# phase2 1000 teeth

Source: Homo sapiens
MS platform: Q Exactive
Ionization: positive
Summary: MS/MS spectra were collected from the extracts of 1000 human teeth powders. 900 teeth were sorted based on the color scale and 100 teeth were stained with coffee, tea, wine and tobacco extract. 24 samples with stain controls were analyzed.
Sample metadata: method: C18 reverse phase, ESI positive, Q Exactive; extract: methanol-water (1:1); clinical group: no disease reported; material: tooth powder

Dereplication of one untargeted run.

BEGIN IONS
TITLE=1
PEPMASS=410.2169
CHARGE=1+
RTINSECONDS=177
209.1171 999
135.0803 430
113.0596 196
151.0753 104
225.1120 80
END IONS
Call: Likely formula C21H28O7 ([M+NH4]+, ion C21H32NO7+). Class: Benzene and substituted derivatives.
Peaks:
- 225.1120 C12H17O4+
- 209.1171 C12H17O3+
- 151.0753 C9H11O2+
- 135.0803 C9H11O+
- 113.0596 C6H9O2+
Ranked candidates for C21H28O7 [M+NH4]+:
- 9% CC(C)(c1ccc(OCC(O)CO)cc1)c1ccc(OCC(O)COO)cc1 (in silico)
- 3% CC(C)(c1ccc(OCC(O)CO)cc1)c1ccc(OCC(CO)OO)cc1 (in silico)
- 3% CC(C)(c1ccc(OCC(O)CO)cc1)c1ccc(OCC(O)CO)cc1O (in silico)
- 85% none of these

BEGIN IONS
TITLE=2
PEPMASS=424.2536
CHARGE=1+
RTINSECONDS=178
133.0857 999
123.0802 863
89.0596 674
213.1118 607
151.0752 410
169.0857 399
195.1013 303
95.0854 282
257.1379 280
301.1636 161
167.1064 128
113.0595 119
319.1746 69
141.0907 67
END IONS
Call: Likely formula C19H34O9 ([M+NH4]+, ion C19H38NO9+).
Peaks:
- 319.1746 C15H27O7+
- 213.1118 C11H17O4+
- 195.1013 C11H15O3+
- 169.0857 C9H13O3+
- 167.1064 C10H15O2+
- 151.0752 C9H11O2+
- 141.0907 C8H13O2+
- 133.0857 C6H13O3+
- 123.0802 C8H11O+
- 113.0595 C6H9O2+
- 95.0854 C7H11+
- 89.0596 C4H9O2+

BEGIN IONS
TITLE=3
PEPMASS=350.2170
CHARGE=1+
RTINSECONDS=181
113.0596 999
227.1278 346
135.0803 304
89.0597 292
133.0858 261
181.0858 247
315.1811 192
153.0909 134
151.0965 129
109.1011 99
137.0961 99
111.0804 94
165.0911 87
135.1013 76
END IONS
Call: Likely formula C16H28O7 ([M+NH4]+, ion C16H32NO7+).
Peaks:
- 181.0858 C10H13O3+
- 165.0911 C10H13O2+
- 153.0909 C9H13O2+
- 151.0965 C6H15O4+
- 137.0961 C9H13O+
- 135.1013 C6H15O3+
- 135.0803 C9H11O+
- 133.0858 C6H13O3+
- 113.0596 C6H9O2+
- 111.0804 C7H11O+
- 109.1011 C8H13+
- 89.0597 C4H9O2+

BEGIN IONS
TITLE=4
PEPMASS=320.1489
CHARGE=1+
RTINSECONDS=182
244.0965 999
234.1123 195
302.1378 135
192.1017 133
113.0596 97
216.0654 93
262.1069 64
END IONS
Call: Likely formula C17H21NO5 ([M+H]+, ion C17H22NO5+).
Peaks:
- 302.1378 C17H20NO4+ (H2O lost)
- 262.1069 C14H16NO4+ (C3H6O lost)
- 244.0965 C14H14NO3+ (C3H8O2 lost)
- 234.1123 C13H16NO3+ (C4H6O2 lost)
- 216.0654 C12H10NO3+
- 192.1017 C11H14NO2+
- 113.0596 C6H9O2+

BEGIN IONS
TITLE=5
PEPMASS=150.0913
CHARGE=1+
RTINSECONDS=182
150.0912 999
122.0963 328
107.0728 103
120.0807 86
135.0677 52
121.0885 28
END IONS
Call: [M+H]+, C9H11NO, CN(C)c1ccc(C=O)cc1, 4-(Dimethylamino)benzaldehyde [level 2] The isomer N-(2,4-Dimethylphenyl)formamide (Cc1ccc(NC=O)c(C)c1) fits about as well. Class: Benzenoids > Benzene and substituted derivatives.
Peaks:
- 150.0912 C9H12NO+ precursor
- 135.0677 C8H9NO+•
- 122.0963 C8H12N+ (CO lost)
- 120.0807 C8H10N+ (CH2O lost)
- 107.0728 C7H9N+•

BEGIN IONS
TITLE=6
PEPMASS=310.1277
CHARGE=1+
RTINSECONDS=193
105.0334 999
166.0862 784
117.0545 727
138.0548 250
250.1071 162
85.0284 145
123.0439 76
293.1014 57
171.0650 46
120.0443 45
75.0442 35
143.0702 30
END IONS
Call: Ion formula C15H20NO6+; adduct and structure open.
Peaks:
- 293.1014 C15H17O6+ (NH3 lost)
- 250.1071 C13H16NO4+ (C2H4O2 lost)
- 171.0650 C8H11O4+
- 166.0862 C9H12NO2+
- 138.0548 C7H8NO2+
- 123.0439 C7H7O2+
- 120.0443 C7H6NO+
- 117.0545 C5H9O3+
- 105.0334 C7H5O+
- 85.0284 C4H5O2+

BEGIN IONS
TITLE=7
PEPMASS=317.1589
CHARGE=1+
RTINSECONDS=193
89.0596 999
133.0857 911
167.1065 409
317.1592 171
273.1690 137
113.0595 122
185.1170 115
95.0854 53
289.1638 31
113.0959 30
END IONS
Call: Ion formula probably C15H25O7+.
Peaks:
- 317.1592 C15H25O7+ precursor
- 273.1690 C14H25O5+ (CO2 lost)
- 185.1170 C10H17O3+
- 167.1065 C10H15O2+
- 133.0857 C6H13O3+
- 113.0595 C6H9O2+
- 95.0854 C7H11+
- 89.0596 C4H9O2+

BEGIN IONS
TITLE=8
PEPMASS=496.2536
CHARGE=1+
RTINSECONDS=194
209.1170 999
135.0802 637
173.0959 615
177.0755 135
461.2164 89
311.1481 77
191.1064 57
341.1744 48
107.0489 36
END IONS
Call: Likely formula C25H34O9 ([M+NH4]+, ion C25H38NO9+). Class: Benzene and substituted derivatives.
Peaks:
- 461.2164 C25H33O8+ (H2O + NH3 lost)
- 311.1481 C16H23O6+
- 209.1170 C12H17O3+
- 191.1064 C12H15O2+
- 177.0755 C7H13O5+
- 173.0959 C12H13O+
- 135.0802 C9H11O+

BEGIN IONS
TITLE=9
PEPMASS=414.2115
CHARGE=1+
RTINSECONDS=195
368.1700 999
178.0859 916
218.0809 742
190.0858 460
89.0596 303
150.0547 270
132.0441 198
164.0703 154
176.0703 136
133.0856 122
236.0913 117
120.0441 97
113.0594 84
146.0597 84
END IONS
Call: Likely formula C20H31NO8 ([M+H]+, ion C20H32NO8+). Class: Benzene and substituted derivatives.
Peaks:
- 368.1700 C18H26NO7+ (C2H6O lost)
- 236.0913 C12H14NO4+
- 218.0809 C12H12NO3+
- 190.0858 C11H12NO2+
- 178.0859 C10H12NO2+
- 176.0703 C10H10NO2+
- 164.0703 C9H10NO2+
- 150.0547 C8H8NO2+
- 146.0597 C9H8NO+
- 133.0856 C6H13O3+
- 132.0441 C8H6NO+
- 120.0441 C7H6NO+
- 113.0594 C6H9O2+
- 89.0596 C4H9O2+

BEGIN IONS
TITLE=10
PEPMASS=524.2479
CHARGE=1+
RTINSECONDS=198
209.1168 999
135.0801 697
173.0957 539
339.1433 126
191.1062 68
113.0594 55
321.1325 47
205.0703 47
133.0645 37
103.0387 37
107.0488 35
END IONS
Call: Likely formula C26H34O10 ([M+NH4]+, ion C26H38NO10+). Class: Benzene and substituted derivatives.
Peaks:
- 339.1433 C17H23O7+
- 321.1325 C17H21O6+
- 209.1168 C12H17O3+
- 205.0703 C8H13O6+
- 191.1062 C12H15O2+
- 173.0957 C12H13O+
- 135.0801 C9H11O+
- 113.0594 C6H9O2+

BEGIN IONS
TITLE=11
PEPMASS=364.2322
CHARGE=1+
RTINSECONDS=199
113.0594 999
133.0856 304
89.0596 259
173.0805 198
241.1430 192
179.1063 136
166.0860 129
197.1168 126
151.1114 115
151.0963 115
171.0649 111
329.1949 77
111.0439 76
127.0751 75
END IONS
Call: Likely formula C17H30O7 ([M+NH4]+, ion C17H34NO7+).
Peaks:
- 329.1949 C17H29O6+ (H2O + NH3 lost)
- 197.1168 C11H17O3+
- 179.1063 C11H15O2+
- 173.0805 C8H13O4+
- 171.0649 C8H11O4+
- 166.0860 C9H12NO2+
- 151.1114 C10H15O+
- 151.0963 C6H15O4+
- 133.0856 C6H13O3+
- 127.0751 C7H11O2+
- 113.0594 C6H9O2+
- 111.0439 C6H7O2+
- 89.0596 C4H9O2+

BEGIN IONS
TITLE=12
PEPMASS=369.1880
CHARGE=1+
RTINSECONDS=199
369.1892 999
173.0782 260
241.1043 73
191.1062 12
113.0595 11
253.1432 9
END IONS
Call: Likely formula C17H30O7 ([M+Na]+, ion C17H30NaO7+). This ion alone may not settle the call.
Peaks:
- 369.1892 C17H30NaO7+ precursor
- 241.1043 C10H18NaO5+
- 191.1062 C12H15O2+
- 173.0782 C6H14NaO4+
- 113.0595 C6H9O2+

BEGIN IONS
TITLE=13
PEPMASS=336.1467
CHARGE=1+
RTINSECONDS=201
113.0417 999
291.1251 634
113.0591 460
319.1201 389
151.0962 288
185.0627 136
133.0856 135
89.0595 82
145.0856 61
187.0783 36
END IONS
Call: Ion formula probably C14H26NO6S+.
Peaks:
- 319.1201 C14H23O6S+ (NH3 lost)
- 291.1251 C13H23O5S+ (CH3NO lost)
- 185.0627 C9H13O2S+
- 151.0962 C6H15O4+
- 145.0856 C7H13O3+
- 133.0856 C6H13O3+
- 113.0591 C6H9O2+
- 113.0417 C6H9S+
- 89.0595 C4H9O2+

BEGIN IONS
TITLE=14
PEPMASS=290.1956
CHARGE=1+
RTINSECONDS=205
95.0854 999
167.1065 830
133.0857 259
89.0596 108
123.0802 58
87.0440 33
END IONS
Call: Likely formula C14H24O5 ([M+NH4]+, ion C14H28NO5+).
Peaks:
- 133.0857 C6H13O3+
- 123.0802 C8H11O+
- 95.0854 C7H11+
- 89.0596 C4H9O2+

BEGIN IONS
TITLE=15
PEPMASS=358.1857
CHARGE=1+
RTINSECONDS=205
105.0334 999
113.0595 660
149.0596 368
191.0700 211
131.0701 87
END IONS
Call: Likely formula C17H24O7 ([M+NH4]+, ion C17H28NO7+). Class: Benzene and substituted derivatives.
Peaks:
- 191.0700 C11H11O3+
- 149.0596 C9H9O2+
- 131.0701 C6H11O3+
- 113.0595 C6H9O2+
- 105.0334 C7H5O+

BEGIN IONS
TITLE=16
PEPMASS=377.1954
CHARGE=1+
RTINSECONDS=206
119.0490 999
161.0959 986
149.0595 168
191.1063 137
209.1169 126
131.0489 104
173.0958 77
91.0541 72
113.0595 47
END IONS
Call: Ion formula C21H29O6+; adduct and structure open. Class: Benzene and substituted derivatives.
Peaks:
- 209.1169 C12H17O3+
- 191.1063 C12H15O2+
- 173.0958 C12H13O+
- 161.0959 C11H13O+
- 149.0595 C9H9O2+
- 131.0489 C9H7O+
- 119.0490 C8H7O+
- 113.0595 C6H9O2+
- 91.0541 C7H7+

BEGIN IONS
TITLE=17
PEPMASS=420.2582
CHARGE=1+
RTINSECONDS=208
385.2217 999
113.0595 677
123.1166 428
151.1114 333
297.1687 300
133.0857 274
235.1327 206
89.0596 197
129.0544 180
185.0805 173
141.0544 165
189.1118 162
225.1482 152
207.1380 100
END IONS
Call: Likely formula C20H34O8 ([M+NH4]+, ion C20H38NO8+).
Peaks:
- 385.2217 C20H33O7+ (H2O + NH3 lost)
- 225.1482 C13H21O3+
- 207.1380 C13H19O2+
- 189.1118 C9H17O4+
- 185.0805 C9H13O4+
- 151.1114 C10H15O+
- 141.0544 C7H9O3+
- 133.0857 C6H13O3+
- 129.0544 C6H9O3+
- 123.1166 C9H15+
- 113.0595 C6H9O2+
- 89.0596 C4H9O2+

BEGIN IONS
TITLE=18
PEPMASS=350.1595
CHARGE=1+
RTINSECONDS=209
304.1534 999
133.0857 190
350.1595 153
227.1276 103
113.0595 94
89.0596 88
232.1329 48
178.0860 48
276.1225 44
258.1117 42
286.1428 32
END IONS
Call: Likely formula C18H23NO6 ([M+H]+, ion C18H24NO6+).
Peaks:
- 350.1595 C18H24NO6+ precursor
- 304.1534 C17H22NO4+ (CH2O2 lost)
- 276.1225 C15H18NO4+ (C3H6O2 lost)
- 258.1117 C15H16NO3+ (C3H8O3 lost)
- 232.1329 C14H18NO2+
- 227.1276 C12H19O4+
- 178.0860 C10H12NO2+
- 133.0857 C6H13O3+
- 113.0595 C6H9O2+
- 89.0596 C4H9O2+

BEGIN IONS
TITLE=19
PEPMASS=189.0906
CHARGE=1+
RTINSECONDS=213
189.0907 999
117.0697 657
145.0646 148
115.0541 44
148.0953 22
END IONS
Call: Ion formula C12H13O2+; adduct and structure open.
Peaks:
- 189.0907 C12H13O2+ precursor
- 145.0646 C10H9O+ (C2H4O lost)
- 117.0697 C9H9+ (C3H4O2 lost)
- 115.0541 C9H7+ (C3H6O2 lost)

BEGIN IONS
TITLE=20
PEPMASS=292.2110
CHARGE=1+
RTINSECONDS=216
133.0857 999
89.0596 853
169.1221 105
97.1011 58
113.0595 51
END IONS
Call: Ion formula probably C14H30NO5+.
Peaks:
- 133.0857 C6H13O3+
- 113.0595 C6H9O2+
- 97.1011 C7H13+
- 89.0596 C4H9O2+
